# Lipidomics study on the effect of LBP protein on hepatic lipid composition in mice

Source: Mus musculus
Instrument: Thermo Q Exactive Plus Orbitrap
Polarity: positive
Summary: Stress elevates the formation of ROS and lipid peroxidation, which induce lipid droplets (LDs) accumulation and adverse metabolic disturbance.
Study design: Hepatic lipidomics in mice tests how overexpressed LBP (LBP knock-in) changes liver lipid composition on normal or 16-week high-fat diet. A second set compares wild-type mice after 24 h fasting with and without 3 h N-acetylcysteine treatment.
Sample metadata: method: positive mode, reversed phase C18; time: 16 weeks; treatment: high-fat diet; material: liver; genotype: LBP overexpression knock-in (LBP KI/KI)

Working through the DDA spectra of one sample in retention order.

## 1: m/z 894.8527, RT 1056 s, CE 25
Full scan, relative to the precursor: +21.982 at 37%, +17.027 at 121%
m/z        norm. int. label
81.071     26.1       C6H9+
88.113     100.0
95.087     38.3       C7H11+
139.920    17.8
549.489    25.0
551.516    18.4
573.500    18.8
579.537    54.2       C37H71O4+
593.550    76.4
594.552    30.1
607.566    33.7
621.582    70.2
ID: Composition C56H112NO6+; not identified further.

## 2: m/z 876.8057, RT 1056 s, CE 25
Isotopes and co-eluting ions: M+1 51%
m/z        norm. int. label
81.071     5.6        C6H9+
83.087     5.4        C6H11+
85.102     2.1
93.071     1.1
95.086     9.6        C7H11+
97.102     4.3        C7H13+
107.086    1.0
109.102    5.9        C8H13+
111.118    2.4
121.102    3.9
123.117    2.8
135.117    3.9
137.133    1.5
149.133    2.1
151.149    1.4
163.148    1.0
239.238    3.6
247.242    3.2
265.253    9.9
313.275    1.3
339.291    2.2
575.504    3.0
576.511    2.2
577.521    100.0
578.522    1.4
579.531    3.2
602.525    1.4
603.537    61.8
ID: triacylglycerol; TG 52:2; C55H102O6; [M+NH4]+. Only the total of carbons and double bonds is known.

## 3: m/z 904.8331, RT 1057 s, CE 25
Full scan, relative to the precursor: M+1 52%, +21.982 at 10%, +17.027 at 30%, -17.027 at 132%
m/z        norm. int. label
81.071     7.9        C6H9+
83.086     7.1        C6H11+
85.102     2.6
93.071     1.5
95.086     11.1       C7H11+
97.102     6.7        C7H13+
107.086    1.7
109.102    7.7        C8H13+
111.118    3.8
121.102    5.4        C9H13+
123.118    4.1        C9H15+
135.117    5.7        C10H15+
137.133    2.4
149.133    2.8
151.149    1.5
247.243    3.2
265.253    9.5
267.269    1.6
293.284    2.2
339.290    3.3
341.305    1.5
575.503    2.7
577.521    34.9       C37H69O4+
603.537    44.1       C39H71O4+
604.540    23.7
605.551    100.0
607.564    4.2
631.569    33.3       C41H75O4+
ID: triacylglycerol; TG 54:2; C57H106O6; [M+NH4]+.

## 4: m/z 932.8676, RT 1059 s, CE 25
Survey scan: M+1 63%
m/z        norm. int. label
81.071     7.7        C6H9+
83.086     4.3        C6H11+
85.102     2.5
95.087     10.7       C7H11+
97.102     6.3        C7H13+
109.102    5.9        C8H13+
111.118    4.2        C8H15+
121.102    5.4        C9H13+
123.118    5.0        C9H15+
135.118    3.8
137.133    2.6
149.134    1.7
247.244    2.7
263.238    2.4
265.254    8.0        C18H33O+
339.290    1.9
341.305    1.8
369.338    1.7
575.504    7.7
577.522    10.2       C37H69O4+
603.538    58.3       C39H71O4+
605.551    15.4
607.568    2.8
631.569    28.6       C41H75O4+
632.570    2.1
633.585    100.0      C41H77O4+
635.601    14.7       C41H79O4+
659.601    14.9       C43H79O4+
ID: Lipid: TG 56:2 (C59H110O6, [M+NH4]+). Only the total of carbons and double bonds is known.

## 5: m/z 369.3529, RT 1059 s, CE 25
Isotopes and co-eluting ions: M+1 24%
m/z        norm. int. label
81.071     9.5        C6H9+
83.087     6.9        C6H11+
95.087     9.8        C7H11+
97.102     5.3        C7H13+
107.086    4.4        C8H11+
109.102    10.7       C8H13+
119.086    3.8        C9H11+
121.102    4.6        C9H13+
123.117    7.3        C9H15+
133.102    3.9        C10H13+
135.117    13.9       C10H15+
137.133    3.4        C10H17+
147.117    16.2       C11H15+
149.134    9.0        C11H17+
161.133    22.0       C12H17+
163.149    4.8        C12H19+
175.149    11.7       C13H19+
189.165    7.1        C14H21+
203.180    5.3
215.180    7.3
233.228    4.7        C17H29+
243.212    7.2        C18H27+
257.227    6.2
273.258    3.9
277.217    4.1
287.274    4.2
295.228    3.7
369.353    100.0      C27H45+ (precursor)
ID: Composition C27H45+; not identified further.
